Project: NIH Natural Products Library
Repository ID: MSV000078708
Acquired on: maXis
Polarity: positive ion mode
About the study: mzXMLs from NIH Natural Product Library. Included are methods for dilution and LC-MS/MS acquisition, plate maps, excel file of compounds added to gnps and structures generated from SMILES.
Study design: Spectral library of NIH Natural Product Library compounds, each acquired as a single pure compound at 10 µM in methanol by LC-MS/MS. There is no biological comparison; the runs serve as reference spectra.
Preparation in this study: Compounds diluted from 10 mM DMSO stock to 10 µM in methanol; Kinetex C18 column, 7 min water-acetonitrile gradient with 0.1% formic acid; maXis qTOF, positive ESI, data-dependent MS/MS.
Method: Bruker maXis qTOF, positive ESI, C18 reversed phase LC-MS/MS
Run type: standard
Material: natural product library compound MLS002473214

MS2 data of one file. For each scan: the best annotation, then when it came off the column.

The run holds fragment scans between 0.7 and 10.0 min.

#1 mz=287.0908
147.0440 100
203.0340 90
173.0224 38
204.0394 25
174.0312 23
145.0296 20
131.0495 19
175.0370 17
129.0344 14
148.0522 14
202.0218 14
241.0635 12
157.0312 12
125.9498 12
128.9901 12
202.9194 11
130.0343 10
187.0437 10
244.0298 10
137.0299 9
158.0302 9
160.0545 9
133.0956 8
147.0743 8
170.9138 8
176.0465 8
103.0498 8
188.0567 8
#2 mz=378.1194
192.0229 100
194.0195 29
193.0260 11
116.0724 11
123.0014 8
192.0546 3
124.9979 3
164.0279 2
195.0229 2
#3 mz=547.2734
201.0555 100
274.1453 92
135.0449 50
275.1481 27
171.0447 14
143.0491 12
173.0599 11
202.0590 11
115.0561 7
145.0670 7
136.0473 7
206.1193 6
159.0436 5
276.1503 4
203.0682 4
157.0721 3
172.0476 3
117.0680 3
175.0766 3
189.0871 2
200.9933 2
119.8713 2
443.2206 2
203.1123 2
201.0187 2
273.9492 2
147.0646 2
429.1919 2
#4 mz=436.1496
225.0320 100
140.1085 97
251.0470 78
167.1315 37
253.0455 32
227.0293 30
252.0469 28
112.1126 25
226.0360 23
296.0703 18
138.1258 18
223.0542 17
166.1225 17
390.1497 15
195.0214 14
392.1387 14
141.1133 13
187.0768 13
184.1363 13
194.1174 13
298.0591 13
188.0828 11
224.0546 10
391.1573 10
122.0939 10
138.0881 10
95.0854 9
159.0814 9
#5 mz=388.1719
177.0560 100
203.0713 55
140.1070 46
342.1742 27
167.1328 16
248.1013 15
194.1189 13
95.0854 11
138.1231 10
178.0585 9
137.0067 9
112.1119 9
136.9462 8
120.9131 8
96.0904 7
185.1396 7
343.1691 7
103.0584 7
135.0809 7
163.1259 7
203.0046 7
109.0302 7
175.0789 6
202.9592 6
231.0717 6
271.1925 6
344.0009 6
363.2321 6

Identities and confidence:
1 (287.0908): Ion C16H15O5+, likely [M+H]+ of C16H14O5; structure open. Class: Coumarins and derivatives. It comes off at 5.51 min.
Annotated peaks: m/z 129.0344 C9H5O+ (loss of C7H10O4) | m/z 131.0495 C9H7O+ (loss of C7H8O4) | m/z 145.0296 C9H5O2+ (loss of C7H10O3) | m/z 147.0440 C9H7O2+ (loss of C7H8O3) | m/z 203.0340 C11H7O4+ (loss of C5H8O)
Possible structures for C16H14O5 [M+H]+ (probability): Heraclenin, CC1(C)OC1COc1c2occc2cc2ccc(=O)oc12 0.07 | HY-N3480, C=C(C)C(O)COc1c2occc2cc2ccc(=O)oc12 0.06 | Oxypeucedanin, CC1(C)OC1COc1c2ccoc2cc2oc(=O)ccc12 0.06 | 9-(2-hydroxy-3-methylbut-2-enoxy)furo[3,2-g]chromen-7-one, CC(C)=C(O)COc1c2occc2cc2ccc(=O)oc12 0.03 | none of these 0.78
2 (378.1194): [M+H]+ of C18H20ClN3O4; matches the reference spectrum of CC(NC(=O)c1cc2cc(Cl)ccc2n1C)C(=O)N1CCCC1C(=O)O. It comes off at 4.68 min.
Annotated peaks: m/z 116.0724 C5H10NO2+ from *N1CCCC1C(=O)O | m/z 123.0014 C7H4Cl+ | m/z 124.9979 C4HN2O3+ | m/z 164.0279 C9H7ClN+ from *c1cc2cc(Cl)ccc2n1C | m/z 192.0229 C10H7ClNO+ from *C(=O)c1cc2cc(Cl)ccc2n1C | m/z 194.0195 C7H4N3O4+ (loss of C11H17Cl)
3 (547.2734): Ion formula C32H39N2O6+; adduct and structure open. Class: Benzodioxoles. It comes off at 5.11 min.
Annotated peaks: m/z 115.0561 C9H7+ | m/z 135.0449 C8H7O2+ | m/z 143.0491 C10H7O+ | m/z 145.0670 C10H9O+ | m/z 159.0436 C10H7O2+ | m/z 171.0447 C11H7O2+ | m/z 173.0599 C11H9O2+ | m/z 201.0555 C12H9O3+ | m/z 203.0682 C7H11N2O5+ | m/z 206.1193 C12H16NO2+ | m/z 274.1453 C16H20NO3+
Possible structures for C16H19NO3 [2M+H]+ (probability): Piperlonguminine, CC(C)CNC(=O)C=CC=Cc1ccc2c(c1)OCO2 0.30 | none of these 0.70
4 (436.1496): Ion C22H27ClNO6+, likely [M+H]+ of C22H26ClNO6; structure open. Class: Coumarins and derivatives. It comes off at 4.80 min.
Annotated peaks: m/z 95.0854 C7H11+ | m/z 112.1126 C7H14N+ | m/z 140.1085 C8H14NO+ | m/z 159.0814 C11H11O+ | m/z 166.1225 C10H16NO+ | m/z 187.0768 C12H11O2+ | m/z 188.0828 C9H15ClNO+ | m/z 194.1174 C11H16NO2+ | m/z 224.0546 C10H10NO5+ | m/z 251.0470 C13H12ClO3+ (loss of C9H15NO3) | m/z 253.0455 C9H14ClO6+ (loss of C13H13N) | m/z 296.0703 C14H15ClNO4+ (loss of C8H12O2) | m/z 390.1497 C21H25ClNO4+ (loss of CH2O2)
Possible structures for C22H26ClNO6 [M+H]+ (probability): CCc1cc(=O)oc2cc(OC(C)C(=O)NCC3CCC(C(=O)O)CC3)c(Cl)cc12 0.17 | Cc1c(C)c2cc(Cl)c(OC(C)C(=O)NCC3CCC(C(=O)O)CC3)cc2oc1=O 0.04 | none of these 0.79
5 (388.1719): C21H25NO6, [M+H]+: Cc1cc(=O)oc2cc(OC(C)C(=O)NCC3CCC(C(=O)O)CC3)ccc12 or an isomer (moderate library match). Compound class: Phenylpropanoids and polyketides > Coumarins and derivatives. It comes off at 4.13 min.
Annotated peaks: m/z 95.0854 C7H11+ | m/z 112.1119 C7H14N+ | m/z 135.0809 C9H11O+ | m/z 140.1070 C8H14NO+ | m/z 177.0560 C10H9O3+ | m/z 194.1189 C11H16NO2+ (loss of C10H10O4) | m/z 203.0713 C12H11O3+ (loss of C9H15NO3) | m/z 342.1742 C20H24NO4+ (loss of CH2O2)
